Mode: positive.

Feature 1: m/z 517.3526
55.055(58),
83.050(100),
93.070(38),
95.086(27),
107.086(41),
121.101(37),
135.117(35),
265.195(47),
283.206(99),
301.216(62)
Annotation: Ion formula C31H49O6+; adduct and structure open. (p = 0.97). CE 27.5.

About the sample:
Species named by the depositors: Ardisia japonica
Mass spectrometer: Q Exactive
Dataset: Reference metabolome of Ardisia japonica, several tissues, redundant spectra removed
